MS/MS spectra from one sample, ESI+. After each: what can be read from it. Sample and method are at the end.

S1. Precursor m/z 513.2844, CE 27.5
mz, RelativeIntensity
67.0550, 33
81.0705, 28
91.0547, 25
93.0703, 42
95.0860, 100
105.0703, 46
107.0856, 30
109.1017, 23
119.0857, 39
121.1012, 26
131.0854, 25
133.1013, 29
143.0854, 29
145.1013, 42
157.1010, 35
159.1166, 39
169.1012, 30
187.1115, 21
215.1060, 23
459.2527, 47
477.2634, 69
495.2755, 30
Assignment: The ion is C30H41O7+. Estimated probability 0.99.
Peak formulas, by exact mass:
  m/z 67.0550 C5H7+
  m/z 81.0705 C6H9+
  m/z 91.0547 C7H7+
  m/z 93.0703 C7H9+
  m/z 95.0860 C7H11+
  m/z 105.0703 C8H9+
  m/z 107.0856 C8H11+
  m/z 109.1017 C8H13+
  m/z 119.0857 C9H11+
  m/z 121.1012 C9H13+
  m/z 131.0854 C10H11+
  m/z 133.1013 C10H13+
  m/z 143.0854 C11H11+
  m/z 145.1013 C11H13+
  m/z 157.1010 C12H13+
  m/z 159.1166 C12H15+
  m/z 169.1012 C13H13+
  m/z 187.1115 C13H15O+
  m/z 215.1060 C14H15O2+
  m/z 459.2527 C30H35O4+
  m/z 477.2634 C30H37O5+
  m/z 495.2755 C30H39O6+

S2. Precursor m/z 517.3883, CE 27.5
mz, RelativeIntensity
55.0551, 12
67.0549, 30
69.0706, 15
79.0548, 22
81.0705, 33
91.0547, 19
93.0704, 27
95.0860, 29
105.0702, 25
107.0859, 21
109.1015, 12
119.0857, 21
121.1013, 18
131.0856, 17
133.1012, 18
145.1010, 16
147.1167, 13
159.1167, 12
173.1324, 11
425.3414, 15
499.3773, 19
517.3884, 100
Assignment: The ion is C32H53O5+. Estimated probability 0.98.
Peak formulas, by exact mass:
  m/z 55.0551 C4H7+
  m/z 67.0549 C5H7+
  m/z 69.0706 C5H9+
  m/z 79.0548 C6H7+
  m/z 81.0705 C6H9+
  m/z 91.0547 C7H7+
  m/z 93.0704 C7H9+
  m/z 95.0860 C7H11+
  m/z 105.0702 C8H9+
  m/z 107.0859 C8H11+
  m/z 109.1015 C8H13+
  m/z 119.0857 C9H11+
  m/z 121.1013 C9H13+
  m/z 131.0856 C10H11+
  m/z 133.1012 C10H13+
  m/z 145.1010 C11H13+
  m/z 147.1167 C11H15+
  m/z 159.1167 C12H15+
  m/z 173.1324 C13H17+
  m/z 425.3414 C29H45O2+
  m/z 499.3773 C32H51O4+
  m/z 517.3884 C32H53O5+ (precursor)

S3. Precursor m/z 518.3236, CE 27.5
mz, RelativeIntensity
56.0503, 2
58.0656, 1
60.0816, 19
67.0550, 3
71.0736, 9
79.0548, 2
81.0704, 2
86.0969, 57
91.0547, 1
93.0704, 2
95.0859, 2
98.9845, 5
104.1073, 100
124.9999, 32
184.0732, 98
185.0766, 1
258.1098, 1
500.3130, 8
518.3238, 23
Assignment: [M+H]+ of LPC 18:3, C26H48NO7P (rule-based lipid annotation).
Peak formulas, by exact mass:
  m/z 60.0816 C3H10N+
  m/z 86.0969 C5H12N+
  m/z 98.9845 H4O4P+
  m/z 104.1073 C5H14NO+
  m/z 124.9999 C2H6O4P+
  m/z 184.0732 C5H15NO4P+
  m/z 500.3130 C26H47NO6P+
  m/z 518.3238 C26H49NO7P+ (precursor)

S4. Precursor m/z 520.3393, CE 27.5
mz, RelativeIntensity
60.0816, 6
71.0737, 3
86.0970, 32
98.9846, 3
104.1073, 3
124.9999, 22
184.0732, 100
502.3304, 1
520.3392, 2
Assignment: lysophosphatidylcholine; LPC 18:2; C26H50NO7P; [M+H]+.
Peak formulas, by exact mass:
  m/z 60.0816 C3H10N+
  m/z 86.0970 C5H12N+
  m/z 124.9999 C2H6O4P+
  m/z 184.0732 C5H15NO4P+
  m/z 520.3392 C26H51NO7P+ (precursor)

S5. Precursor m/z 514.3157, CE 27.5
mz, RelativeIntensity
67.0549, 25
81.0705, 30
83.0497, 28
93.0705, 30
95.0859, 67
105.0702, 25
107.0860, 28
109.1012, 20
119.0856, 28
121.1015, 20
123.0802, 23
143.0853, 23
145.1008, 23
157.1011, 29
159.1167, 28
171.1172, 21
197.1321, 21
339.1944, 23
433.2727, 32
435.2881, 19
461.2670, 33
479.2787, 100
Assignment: Likely formula C30H40O6 ([M+NH4]+, ion C30H44NO6+). Estimated probability 0.96.
Peak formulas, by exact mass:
  m/z 67.0549 C5H7+
  m/z 81.0705 C6H9+
  m/z 83.0497 C5H7O+
  m/z 93.0705 C7H9+
  m/z 95.0859 C7H11+
  m/z 105.0702 C8H9+
  m/z 107.0860 C8H11+
  m/z 109.1012 C8H13+
  m/z 119.0856 C9H11+
  m/z 121.1015 C9H13+
  m/z 123.0802 C8H11O+
  m/z 143.0853 C11H11+
  m/z 145.1008 C11H13+
  m/z 157.1011 C12H13+
  m/z 159.1167 C12H15+
  m/z 171.1172 C13H15+
  m/z 197.1321 C15H17+
  m/z 339.1944 C22H27O3+
  m/z 433.2727 C29H37O3+
  m/z 435.2881 C29H39O3+
  m/z 461.2670 C30H37O4+
  m/z 479.2787 C30H39O5+

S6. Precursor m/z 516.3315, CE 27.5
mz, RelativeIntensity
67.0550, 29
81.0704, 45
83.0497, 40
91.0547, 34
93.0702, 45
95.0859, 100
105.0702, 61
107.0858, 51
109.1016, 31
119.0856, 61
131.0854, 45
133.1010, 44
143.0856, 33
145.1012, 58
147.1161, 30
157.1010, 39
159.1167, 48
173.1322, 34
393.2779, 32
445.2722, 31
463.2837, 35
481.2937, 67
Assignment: The ion is C30H46NO6+. Estimated probability 1.00.
Peak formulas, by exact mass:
  m/z 67.0550 C5H7+
  m/z 81.0704 C6H9+
  m/z 83.0497 C5H7O+
  m/z 91.0547 C7H7+
  m/z 93.0702 C7H9+
  m/z 95.0859 C7H11+
  m/z 105.0702 C8H9+
  m/z 107.0858 C8H11+
  m/z 109.1016 C8H13+
  m/z 119.0856 C9H11+
  m/z 131.0854 C10H11+
  m/z 133.1010 C10H13+
  m/z 143.0856 C11H11+
  m/z 145.1012 C11H13+
  m/z 147.1161 C11H15+
  m/z 157.1010 C12H13+
  m/z 159.1167 C12H15+
  m/z 173.1322 C13H17+
  m/z 393.2779 C27H37O2+
  m/z 445.2722 C30H37O3+
  m/z 463.2837 C30H39O4+
  m/z 481.2937 C30H41O5+

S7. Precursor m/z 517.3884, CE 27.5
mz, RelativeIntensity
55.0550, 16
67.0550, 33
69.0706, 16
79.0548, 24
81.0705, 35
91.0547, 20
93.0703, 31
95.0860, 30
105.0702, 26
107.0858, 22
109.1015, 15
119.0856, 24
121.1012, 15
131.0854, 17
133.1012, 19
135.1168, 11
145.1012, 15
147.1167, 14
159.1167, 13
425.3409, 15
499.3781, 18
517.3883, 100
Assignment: The ion is C32H53O5+. Estimated probability 0.98.
Peak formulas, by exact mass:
  m/z 55.0550 C4H7+
  m/z 67.0550 C5H7+
  m/z 69.0706 C5H9+
  m/z 79.0548 C6H7+
  m/z 81.0705 C6H9+
  m/z 91.0547 C7H7+
  m/z 93.0703 C7H9+
  m/z 95.0860 C7H11+
  m/z 105.0702 C8H9+
  m/z 107.0858 C8H11+
  m/z 109.1015 C8H13+
  m/z 119.0856 C9H11+
  m/z 121.1012 C9H13+
  m/z 131.0854 C10H11+
  m/z 133.1012 C10H13+
  m/z 135.1168 C10H15+
  m/z 145.1012 C11H13+
  m/z 147.1167 C11H15+
  m/z 159.1167 C12H15+
  m/z 425.3409 C29H45O2+
  m/z 499.3781 C32H51O4+
  m/z 517.3883 C32H53O5+ (precursor)

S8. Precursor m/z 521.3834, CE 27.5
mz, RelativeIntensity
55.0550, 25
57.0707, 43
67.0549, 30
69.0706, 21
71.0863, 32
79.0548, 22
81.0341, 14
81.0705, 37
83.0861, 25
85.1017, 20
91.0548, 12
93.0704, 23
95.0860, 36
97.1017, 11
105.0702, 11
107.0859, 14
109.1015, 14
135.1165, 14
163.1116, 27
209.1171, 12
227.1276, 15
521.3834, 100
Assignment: The ion is C31H53O6+. Estimated probability 0.99.
Peak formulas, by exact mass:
  m/z 55.0550 C4H7+
  m/z 57.0707 C4H9+
  m/z 67.0549 C5H7+
  m/z 69.0706 C5H9+
  m/z 71.0863 C5H11+
  m/z 79.0548 C6H7+
  m/z 81.0341 C5H5O+
  m/z 81.0705 C6H9+
  m/z 83.0861 C6H11+
  m/z 85.1017 C6H13+
  m/z 91.0548 C7H7+
  m/z 93.0704 C7H9+
  m/z 95.0860 C7H11+
  m/z 97.1017 C7H13+
  m/z 105.0702 C8H9+
  m/z 107.0859 C8H11+
  m/z 109.1015 C8H13+
  m/z 135.1165 C10H15+
  m/z 163.1116 C11H15O+
  m/z 209.1171 C12H17O3+
  m/z 227.1276 C12H19O4+
  m/z 521.3834 C31H53O6+ (precursor)

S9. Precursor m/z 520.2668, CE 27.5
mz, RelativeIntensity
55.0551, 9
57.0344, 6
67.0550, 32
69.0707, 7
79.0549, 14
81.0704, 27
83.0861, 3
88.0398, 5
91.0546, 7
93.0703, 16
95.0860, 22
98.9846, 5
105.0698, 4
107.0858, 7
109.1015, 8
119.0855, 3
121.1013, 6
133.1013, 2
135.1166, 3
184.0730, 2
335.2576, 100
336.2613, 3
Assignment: The ion is C24H43NO9P+. Likely class: Glycerophospholipids. Estimated probability 0.99.
Peak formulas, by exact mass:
  m/z 55.0551 C4H7+
  m/z 57.0344 C3H5O+
  m/z 67.0550 C5H7+
  m/z 69.0707 C5H9+
  m/z 79.0549 C6H7+
  m/z 81.0704 C6H9+
  m/z 88.0398 C3H6NO2+
  m/z 91.0546 C7H7+
  m/z 93.0703 C7H9+
  m/z 95.0860 C7H11+
  m/z 98.9846 H4O4P+
  m/z 105.0698 C8H9+
  m/z 107.0858 C8H11+
  m/z 109.1015 C8H13+
  m/z 121.1013 C9H13+
  m/z 335.2576 C21H35O3+

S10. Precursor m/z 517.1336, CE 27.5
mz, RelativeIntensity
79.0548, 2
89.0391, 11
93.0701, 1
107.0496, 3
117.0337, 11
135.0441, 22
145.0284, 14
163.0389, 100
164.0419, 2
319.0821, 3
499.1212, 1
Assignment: Isochlorogenic acid A, O=C(C=Cc1ccc(O)c(O)c1)OC1CC(O)(C(=O)O)CC(OC(=O)C=Cc2ccc(O)c(O)c2)C1O or a close isomer (C25H24O12, [M+H]+). Estimated probability 0.95.
Peak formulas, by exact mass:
  m/z 89.0391 C7H5+
  m/z 117.0337 C8H5O+
  m/z 135.0441 C8H7O2+
  m/z 145.0284 C9H5O2+
  m/z 163.0389 C9H7O3+
Chance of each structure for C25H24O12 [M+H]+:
  0.42 Isochlorogenic acid A, O=C(C=Cc1ccc(O)c(O)c1)OC1CC(O)(C(=O)O)CC(OC(=O)C=Cc2ccc(O)c(O)c2)C1O
  0.17 3,4-di-O-caffeoylquinic acid, O=C(C=Cc1ccc(O)c(O)c1)OC1CC(O)(C(=O)O)CC(O)C1OC(=O)C=Cc1ccc(O)c(O)c1
  0.13 Cynarin, O=C(C=Cc1ccc(O)c(O)c1)OC1CC(OC(=O)C=Cc2ccc(O)c(O)c2)(C(=O)O)CC(O)C1O
  0.06 1,4-Dicaffeoylquinic acid, O=C(C=Cc1ccc(O)c(O)c1)OC1C(O)CC(OC(=O)C=Cc2ccc(O)c(O)c2)(C(=O)O)CC1O
  0.22 something else

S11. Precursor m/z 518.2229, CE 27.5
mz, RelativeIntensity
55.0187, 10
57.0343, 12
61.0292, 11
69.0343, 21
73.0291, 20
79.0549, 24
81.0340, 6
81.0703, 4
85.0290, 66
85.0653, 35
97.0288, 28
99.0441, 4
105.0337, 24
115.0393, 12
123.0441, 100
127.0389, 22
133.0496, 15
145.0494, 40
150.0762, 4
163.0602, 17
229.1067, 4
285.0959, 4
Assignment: Likely formula C23H32O12 ([M+NH4]+, ion C23H36NO12+). Estimated probability 0.97.
Peak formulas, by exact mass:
  m/z 55.0187 C3H3O+
  m/z 57.0343 C3H5O+
  m/z 61.0292 C2H5O2+
  m/z 69.0343 C4H5O+
  m/z 73.0291 C3H5O2+
  m/z 79.0549 C6H7+
  m/z 81.0340 C5H5O+
  m/z 81.0703 C6H9+
  m/z 85.0290 C4H5O2+
  m/z 85.0653 C5H9O+
  m/z 97.0288 C5H5O2+
  m/z 105.0337 C7H5O+
  m/z 115.0393 C5H7O3+
  m/z 123.0441 C7H7O2+
  m/z 127.0389 C6H7O3+
  m/z 133.0496 C5H9O4+
  m/z 145.0494 C6H9O4+
  m/z 150.0762 C5H12NO4+
  m/z 163.0602 C6H11O5+
  m/z 229.1067 C11H17O5+
  m/z 285.0959 C13H17O7+

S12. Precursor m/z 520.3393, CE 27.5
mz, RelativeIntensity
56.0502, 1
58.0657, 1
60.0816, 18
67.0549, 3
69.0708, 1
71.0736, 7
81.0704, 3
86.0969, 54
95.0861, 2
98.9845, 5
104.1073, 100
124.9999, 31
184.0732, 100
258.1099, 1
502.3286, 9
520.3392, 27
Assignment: Lipid: LPC 18:2 (C26H50NO7P, [M+H]+).
Peak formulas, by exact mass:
  m/z 60.0816 C3H10N+
  m/z 86.0969 C5H12N+
  m/z 98.9845 H4O4P+
  m/z 104.1073 C5H14NO+
  m/z 124.9999 C2H6O4P+
  m/z 184.0732 C5H15NO4P+
  m/z 502.3286 C26H49NO6P+
  m/z 520.3392 C26H51NO7P+ (precursor)

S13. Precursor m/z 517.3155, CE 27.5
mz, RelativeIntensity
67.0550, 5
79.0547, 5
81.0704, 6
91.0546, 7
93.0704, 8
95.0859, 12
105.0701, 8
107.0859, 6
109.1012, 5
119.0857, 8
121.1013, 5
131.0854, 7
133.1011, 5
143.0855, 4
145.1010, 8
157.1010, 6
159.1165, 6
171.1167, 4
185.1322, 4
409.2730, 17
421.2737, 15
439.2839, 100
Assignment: The ion is C30H45O7+. Estimated probability 0.99.
Peak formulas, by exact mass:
  m/z 67.0550 C5H7+
  m/z 79.0547 C6H7+
  m/z 81.0704 C6H9+
  m/z 91.0546 C7H7+
  m/z 93.0704 C7H9+
  m/z 95.0859 C7H11+
  m/z 105.0701 C8H9+
  m/z 107.0859 C8H11+
  m/z 109.1012 C8H13+
  m/z 119.0857 C9H11+
  m/z 121.1013 C9H13+
  m/z 131.0854 C10H11+
  m/z 133.1011 C10H13+
  m/z 145.1010 C11H13+
  m/z 157.1010 C12H13+
  m/z 159.1165 C12H15+
  m/z 171.1167 C13H15+
  m/z 409.2730 C27H37O3+
  m/z 421.2737 C28H37O3+
  m/z 439.2839 C28H39O4+

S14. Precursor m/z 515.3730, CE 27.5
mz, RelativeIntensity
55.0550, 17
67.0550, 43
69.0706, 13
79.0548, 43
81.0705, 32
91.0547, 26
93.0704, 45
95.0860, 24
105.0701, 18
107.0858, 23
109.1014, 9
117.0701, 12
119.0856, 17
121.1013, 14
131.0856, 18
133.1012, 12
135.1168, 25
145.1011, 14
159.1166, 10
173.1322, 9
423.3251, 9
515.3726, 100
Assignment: The ion is C32H51O5+. Estimated probability 0.99.
Peak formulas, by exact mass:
  m/z 55.0550 C4H7+
  m/z 67.0550 C5H7+
  m/z 69.0706 C5H9+
  m/z 79.0548 C6H7+
  m/z 81.0705 C6H9+
  m/z 91.0547 C7H7+
  m/z 93.0704 C7H9+
  m/z 95.0860 C7H11+
  m/z 105.0701 C8H9+
  m/z 107.0858 C8H11+
  m/z 109.1014 C8H13+
  m/z 117.0701 C9H9+
  m/z 119.0856 C9H11+
  m/z 121.1013 C9H13+
  m/z 131.0856 C10H11+
  m/z 133.1012 C10H13+
  m/z 135.1168 C10H15+
  m/z 145.1011 C11H13+
  m/z 159.1166 C12H15+
  m/z 173.1322 C13H17+
  m/z 423.3251 C29H43O2+
  m/z 515.3726 C32H51O5+ (precursor)

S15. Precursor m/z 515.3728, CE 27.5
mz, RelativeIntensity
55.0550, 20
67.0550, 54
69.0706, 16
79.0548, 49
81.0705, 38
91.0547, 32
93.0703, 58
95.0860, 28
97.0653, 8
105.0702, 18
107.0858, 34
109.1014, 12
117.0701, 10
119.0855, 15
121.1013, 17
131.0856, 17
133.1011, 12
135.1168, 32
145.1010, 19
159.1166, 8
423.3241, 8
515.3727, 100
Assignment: The ion is C32H51O5+. Estimated probability 0.99.
Peak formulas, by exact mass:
  m/z 55.0550 C4H7+
  m/z 67.0550 C5H7+
  m/z 69.0706 C5H9+
  m/z 79.0548 C6H7+
  m/z 81.0705 C6H9+
  m/z 91.0547 C7H7+
  m/z 93.0703 C7H9+
  m/z 95.0860 C7H11+
  m/z 97.0653 C6H9O+
  m/z 105.0702 C8H9+
  m/z 107.0858 C8H11+
  m/z 109.1014 C8H13+
  m/z 117.0701 C9H9+
  m/z 119.0855 C9H11+
  m/z 121.1013 C9H13+
  m/z 131.0856 C10H11+
  m/z 133.1011 C10H13+
  m/z 135.1168 C10H15+
  m/z 145.1010 C11H13+
  m/z 159.1166 C12H15+
  m/z 515.3727 C32H51O5+ (precursor)

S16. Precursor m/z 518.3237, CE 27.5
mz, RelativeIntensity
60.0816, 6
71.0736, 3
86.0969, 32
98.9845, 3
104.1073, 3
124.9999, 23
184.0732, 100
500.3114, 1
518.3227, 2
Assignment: Fragments are those of a lysophosphatidylcholine. Mass fits LPC 18:3, C26H48NO7P, as [M+H]+.
Peak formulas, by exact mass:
  m/z 60.0816 C3H10N+
  m/z 86.0969 C5H12N+
  m/z 124.9999 C2H6O4P+
  m/z 184.0732 C5H15NO4P+
  m/z 518.3227 C26H49NO7P+ (precursor)

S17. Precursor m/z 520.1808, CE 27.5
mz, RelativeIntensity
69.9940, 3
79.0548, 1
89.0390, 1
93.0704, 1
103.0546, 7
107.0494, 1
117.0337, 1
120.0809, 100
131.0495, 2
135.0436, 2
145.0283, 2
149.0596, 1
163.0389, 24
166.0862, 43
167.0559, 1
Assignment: The ion is best explained as C25H30NO11+.
Peak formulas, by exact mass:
  m/z 103.0546 C8H7+
  m/z 163.0389 C9H7O3+
  m/z 166.0862 C9H12NO2+

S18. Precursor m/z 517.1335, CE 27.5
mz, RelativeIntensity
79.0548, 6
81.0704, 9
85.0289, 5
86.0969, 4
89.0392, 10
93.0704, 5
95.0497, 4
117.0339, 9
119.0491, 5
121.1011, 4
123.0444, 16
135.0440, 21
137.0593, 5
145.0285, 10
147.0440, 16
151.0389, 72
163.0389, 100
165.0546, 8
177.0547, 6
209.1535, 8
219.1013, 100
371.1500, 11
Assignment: Isochlorogenic acid A, O=C(C=Cc1ccc(O)c(O)c1)OC1CC(O)(C(=O)O)CC(OC(=O)C=Cc2ccc(O)c(O)c2)C1O or a close isomer (C25H24O12, [M+H]+). Estimated probability 0.93.
Peak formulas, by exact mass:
  m/z 79.0548 C6H7+
  m/z 81.0704 C6H9+
  m/z 85.0289 C4H5O2+
  m/z 89.0392 C7H5+
  m/z 93.0704 C7H9+
  m/z 95.0497 C6H7O+
  m/z 117.0339 C8H5O+
  m/z 119.0491 C8H7O+
  m/z 121.1011 C9H13+
  m/z 123.0444 C7H7O2+
  m/z 135.0440 C8H7O2+
  m/z 137.0593 C8H9O2+
  m/z 145.0285 C9H5O2+
  m/z 147.0440 C9H7O2+
  m/z 151.0389 C8H7O3+
  m/z 163.0389 C9H7O3+
  m/z 165.0546 C9H9O3+
  m/z 177.0547 C10H9O3+
  m/z 219.1013 C13H15O3+
  m/z 371.1500 C21H23O6+
Chance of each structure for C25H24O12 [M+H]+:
  0.48 Isochlorogenic acid A, O=C(C=Cc1ccc(O)c(O)c1)OC1CC(O)(C(=O)O)CC(OC(=O)C=Cc2ccc(O)c(O)c2)C1O
  0.08 3,4-di-O-caffeoylquinic acid, O=C(C=Cc1ccc(O)c(O)c1)OC1CC(O)(C(=O)O)CC(O)C1OC(=O)C=Cc1ccc(O)c(O)c1
  0.07 Cynarin, O=C(C=Cc1ccc(O)c(O)c1)OC1CC(OC(=O)C=Cc2ccc(O)c(O)c2)(C(=O)O)CC(O)C1O
  0.07 O=C(C=Cc1ccc(O)c(O)c1)OC1CC(OC(=O)C=Cc2ccc(O)c(O)c2)C(O)C(O)(C(=O)O)C1
  0.07 1,4-Dicaffeoylquinic acid, O=C(C=Cc1ccc(O)c(O)c1)OC1C(O)CC(OC(=O)C=Cc2ccc(O)c(O)c2)(C(=O)O)CC1O
  0.23 something else

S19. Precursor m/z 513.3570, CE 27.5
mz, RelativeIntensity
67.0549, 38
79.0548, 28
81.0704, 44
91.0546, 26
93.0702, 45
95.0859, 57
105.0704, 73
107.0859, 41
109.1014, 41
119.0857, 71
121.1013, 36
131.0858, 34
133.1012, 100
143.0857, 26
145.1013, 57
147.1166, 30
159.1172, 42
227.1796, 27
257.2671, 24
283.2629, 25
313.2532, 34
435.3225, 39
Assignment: The ion is C32H49O5+. Estimated probability 0.99.
Peak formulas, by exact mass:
  m/z 67.0549 C5H7+
  m/z 79.0548 C6H7+
  m/z 81.0704 C6H9+
  m/z 91.0546 C7H7+
  m/z 93.0702 C7H9+
  m/z 95.0859 C7H11+
  m/z 105.0704 C8H9+
  m/z 107.0859 C8H11+
  m/z 109.1014 C8H13+
  m/z 119.0857 C9H11+
  m/z 121.1013 C9H13+
  m/z 131.0858 C10H11+
  m/z 133.1012 C10H13+
  m/z 143.0857 C11H11+
  m/z 145.1013 C11H13+
  m/z 147.1166 C11H15+
  m/z 159.1172 C12H15+
  m/z 227.1796 C17H23+
  m/z 283.2629 C18H35O2+
  m/z 313.2532 C22H33O+

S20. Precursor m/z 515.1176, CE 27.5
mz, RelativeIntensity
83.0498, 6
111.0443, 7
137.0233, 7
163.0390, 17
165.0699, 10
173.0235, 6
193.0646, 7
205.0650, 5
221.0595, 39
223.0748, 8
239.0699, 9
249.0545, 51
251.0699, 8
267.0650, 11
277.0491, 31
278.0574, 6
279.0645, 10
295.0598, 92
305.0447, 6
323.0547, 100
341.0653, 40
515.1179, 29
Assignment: The ion is C25H23O12+. Estimated probability 1.00.
Peak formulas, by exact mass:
  m/z 83.0498 C5H7O+
  m/z 111.0443 C6H7O2+
  m/z 137.0233 C7H5O3+
  m/z 163.0390 C9H7O3+
  m/z 165.0699 C13H9+
  m/z 193.0646 C14H9O+
  m/z 205.0650 C15H9O+
  m/z 221.0595 C15H9O2+
  m/z 223.0748 C15H11O2+
  m/z 239.0699 C15H11O3+
  m/z 249.0545 C16H9O3+
  m/z 251.0699 C16H11O3+
  m/z 267.0650 C16H11O4+
  m/z 277.0491 C17H9O4+
  m/z 279.0645 C17H11O4+
  m/z 295.0598 C17H11O5+
  m/z 323.0547 C18H11O6+
  m/z 341.0653 C18H13O7+
  m/z 515.1179 C25H23O12+ (precursor)

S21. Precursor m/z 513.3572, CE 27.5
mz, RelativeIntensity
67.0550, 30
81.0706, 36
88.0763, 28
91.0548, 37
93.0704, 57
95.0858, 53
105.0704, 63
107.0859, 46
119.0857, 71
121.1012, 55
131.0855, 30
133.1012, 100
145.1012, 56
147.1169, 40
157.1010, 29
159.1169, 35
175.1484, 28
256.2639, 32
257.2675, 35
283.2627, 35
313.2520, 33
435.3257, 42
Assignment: Formula only (level 4): ion C32H49O5+; adduct uncertain.
Peak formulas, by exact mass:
  m/z 67.0550 C5H7+
  m/z 81.0706 C6H9+
  m/z 91.0548 C7H7+
  m/z 93.0704 C7H9+
  m/z 95.0858 C7H11+
  m/z 105.0704 C8H9+
  m/z 107.0859 C8H11+
  m/z 119.0857 C9H11+
  m/z 121.1012 C9H13+
  m/z 131.0855 C10H11+
  m/z 133.1012 C10H13+
  m/z 145.1012 C11H13+
  m/z 147.1169 C11H15+
  m/z 157.1010 C12H13+
  m/z 159.1169 C12H15+
  m/z 175.1484 C13H19+
  m/z 283.2627 C18H35O2+
  m/z 313.2520 C22H33O+
  m/z 435.3257 C30H43O2+

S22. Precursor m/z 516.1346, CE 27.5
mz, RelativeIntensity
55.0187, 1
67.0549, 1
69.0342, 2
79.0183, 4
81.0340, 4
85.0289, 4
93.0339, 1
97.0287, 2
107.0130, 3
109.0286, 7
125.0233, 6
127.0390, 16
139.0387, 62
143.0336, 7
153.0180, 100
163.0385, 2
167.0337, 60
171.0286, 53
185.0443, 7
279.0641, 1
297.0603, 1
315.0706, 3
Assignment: Likely formula C21H22O14 ([M+NH4]+, ion C21H26NO14+). Estimated probability 0.99.
Peak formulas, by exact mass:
  m/z 79.0183 C5H3O+
  m/z 109.0286 C6H5O2+
  m/z 125.0233 C6H5O3+
  m/z 127.0390 C6H7O3+
  m/z 139.0387 C7H7O3+
  m/z 143.0336 C6H7O4+
  m/z 153.0180 C7H5O4+
  m/z 167.0337 C8H7O4+
  m/z 171.0286 C7H7O5+
  m/z 185.0443 C8H9O5+

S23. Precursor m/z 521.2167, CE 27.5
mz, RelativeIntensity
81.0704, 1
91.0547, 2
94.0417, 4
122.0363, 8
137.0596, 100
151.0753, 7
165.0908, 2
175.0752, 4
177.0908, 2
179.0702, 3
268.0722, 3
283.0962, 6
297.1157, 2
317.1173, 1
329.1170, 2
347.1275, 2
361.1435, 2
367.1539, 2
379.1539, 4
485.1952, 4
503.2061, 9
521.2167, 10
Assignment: The ion is C30H33O8+. Estimated probability 0.98.
Peak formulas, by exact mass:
  m/z 137.0596 C8H9O2+
  m/z 151.0753 C9H11O2+
  m/z 175.0752 C11H11O2+
  m/z 283.0962 C17H15O4+
  m/z 485.1952 C30H29O6+
  m/z 503.2061 C30H31O7+
  m/z 521.2167 C30H33O8+ (precursor)

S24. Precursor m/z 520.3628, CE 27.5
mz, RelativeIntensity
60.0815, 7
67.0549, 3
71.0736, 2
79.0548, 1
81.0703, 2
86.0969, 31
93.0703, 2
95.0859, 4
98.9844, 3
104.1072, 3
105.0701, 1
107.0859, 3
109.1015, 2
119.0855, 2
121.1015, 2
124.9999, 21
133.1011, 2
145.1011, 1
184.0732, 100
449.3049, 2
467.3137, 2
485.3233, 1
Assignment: No annotation.

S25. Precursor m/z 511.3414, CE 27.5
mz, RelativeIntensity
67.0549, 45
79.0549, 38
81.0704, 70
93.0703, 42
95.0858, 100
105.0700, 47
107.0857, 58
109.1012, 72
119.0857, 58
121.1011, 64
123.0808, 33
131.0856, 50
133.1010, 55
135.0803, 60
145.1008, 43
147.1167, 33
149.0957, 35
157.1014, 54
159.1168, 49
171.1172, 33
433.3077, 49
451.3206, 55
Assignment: Level 3: related to the [M+H-H2O]+ ion of alisol A 24-acetate, CC(=O)OC(C(O)CC(C)C1=C2CC(O)C3C4(C)CCC(=O)C(C)(C)C4CCC3(C)C2(C)CC1)C(C)(C)O, with -H4 (-4.0313 Da). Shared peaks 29, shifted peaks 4. That gives C32H47O5+. The formula is firmer than the structure.
Peak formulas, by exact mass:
  m/z 67.0549 C5H7+
  m/z 79.0549 C6H7+
  m/z 81.0704 C6H9+
  m/z 93.0703 C7H9+
  m/z 95.0858 C7H11+
  m/z 105.0700 C8H9+
  m/z 107.0857 C8H11+
  m/z 109.1012 C8H13+
  m/z 119.0857 C9H11+
  m/z 121.1011 C9H13+
  m/z 123.0808 C8H11O+
  m/z 131.0856 C10H11+
  m/z 133.1010 C10H13+
  m/z 135.0803 C9H11O+
  m/z 145.1008 C11H13+
  m/z 147.1167 C11H15+
  m/z 149.0957 C10H13O+
  m/z 157.1014 C12H13+
  m/z 159.1168 C12H15+
  m/z 171.1172 C13H15+

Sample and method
Organism listed for the study: Kadsura longipedunculata
MS platform: Q Exactive
Dataset: Reference metabolome of Kadsura longipedunculata, several tissues, redundant spectra removed
